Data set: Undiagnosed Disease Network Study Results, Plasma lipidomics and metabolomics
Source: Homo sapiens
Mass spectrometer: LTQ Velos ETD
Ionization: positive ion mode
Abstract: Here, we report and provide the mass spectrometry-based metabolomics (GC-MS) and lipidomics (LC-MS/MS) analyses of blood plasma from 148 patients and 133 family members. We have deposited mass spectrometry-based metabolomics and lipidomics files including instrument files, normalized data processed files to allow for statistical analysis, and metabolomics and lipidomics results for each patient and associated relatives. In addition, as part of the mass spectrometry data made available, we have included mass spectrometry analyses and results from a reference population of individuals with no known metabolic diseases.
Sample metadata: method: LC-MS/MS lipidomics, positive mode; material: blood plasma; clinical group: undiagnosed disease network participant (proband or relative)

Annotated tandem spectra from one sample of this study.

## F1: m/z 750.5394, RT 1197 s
strong (>30%): 361.2736 [C23H37O3+] 387.2892 [C25H39O3+]
medium (5-30%): 91.0539 [C7H7+] 93.0695 [C7H9+] 95.0852 [C7H11+] 105.0696 [C8H9+] 107.0853 [C8H11+] 109.1009 [C8H13+] 117.0697 [C9H9+] 119.0854 [C9H11+] 121.1010 [C9H13+] 129.0546 [C6H9O3+] 131.0854 [C10H11+] 133.1011 [C10H13+] 135.1168 [C10H15+] 145.1011 [C11H13+] 147.1167 [C11H15+] 203.1794 [C15H23+] 266.2841 [C18H36N+] 292.2995 [C20H38N+] 364.2608 390.2765
ID: Ion formula C43H77NO7P+; adduct and structure open.

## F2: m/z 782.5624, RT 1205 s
strong (>30%): 146.9816 [C2H5NaO4P+] 577.5189 599.5007 723.4929 [C39H73NaO8P+ (loss of C3H9N)]
medium (5-30%): 184.0732 467.2526 [C23H41NaO6P+] 782.5671 [C42H82NNaO8P+ (precursor)]
ID: Lipid PC 34:1 (C42H82NO8P, [M+Na]+); chains and positions are not fixed.

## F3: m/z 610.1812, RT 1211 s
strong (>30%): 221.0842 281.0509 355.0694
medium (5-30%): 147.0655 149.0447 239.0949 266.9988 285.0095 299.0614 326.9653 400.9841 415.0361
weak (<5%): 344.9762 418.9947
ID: Unknown.

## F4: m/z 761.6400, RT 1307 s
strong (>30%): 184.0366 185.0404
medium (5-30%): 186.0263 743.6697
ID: No annotation.

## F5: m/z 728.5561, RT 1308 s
strong (>30%): 392.2946 [C27H38NO+]
medium (5-30%): 337.2838 710.5419
ID: Ion formula C41H79NO7P+; adduct and structure open. Class: Glycerophospholipids.

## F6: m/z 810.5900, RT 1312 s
strong (>30%): 146.9816 [C2H5NaO4P+] 605.5496 627.5318 751.5242 810.5978 [C44H86NNaO8P+ (precursor)]
medium (5-30%): 184.0732
weak (<5%): 467.2521 [C23H41NaO6P+]
ID: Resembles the [M+Na]+ spectrum of PC 34:1 (m/z 782.5670); the precursor differs by +C2H4. Likely C44H86NO8P, observed as [M+Na]+. Most simply C2H4 more (chain two carbons longer, or two methyls), position undetermined. The link is tentative.

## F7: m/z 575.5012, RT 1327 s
strong (>30%): 95.0852 [C7H11+] 109.1010 [C8H13+] 263.2368 [C18H31O+] 575.5031 [C37H67O4+ (precursor)]
medium (5-30%): 93.0696 [C7H9+] 97.1009 [C7H13+] 107.0854 [C8H11+] 119.0854 [C9H11+] 121.1011 [C9H13+] 123.1168 [C9H15+] 133.1011 [C10H13+] 135.1168 [C10H15+] 137.1325 [C10H17+] 147.1168 [C11H15+] 149.1323 [C11H17+] 151.1480 [C11H19+] 161.1324 [C12H17+] 163.1482 [C12H19+] 175.1480 [C13H19+] 239.2368 [C16H31O+] 245.2263 [C18H29+] 313.2736 [C19H37O3+]
ID: Ion formula C37H67O4+; adduct and structure open.

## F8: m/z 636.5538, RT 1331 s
strong (>30%): 337.2731 [C21H37O3+] 339.2889 [C21H39O3+] 601.5177 [C39H69O4+ (loss of H2O + NH3)]
medium (5-30%): 95.0851 [C7H11+] 97.1007 [C7H13+] 109.1008 [C8H13+] 121.1007 [C9H13+] 123.1166 [C9H15+] 135.1168 [C10H15+] 149.1324 [C11H17+] 245.2264 [C18H29+] 263.2370 [C18H31O+] 265.2518 [C18H33O+]
weak (<5%): 163.1481 175.1488 247.2431
ID: Level 3: DG 18:1_18:2 | C39H70O5 | [M+NH4]+. Chain lengths come from the fragments; sn-positions and double-bond positions are open.
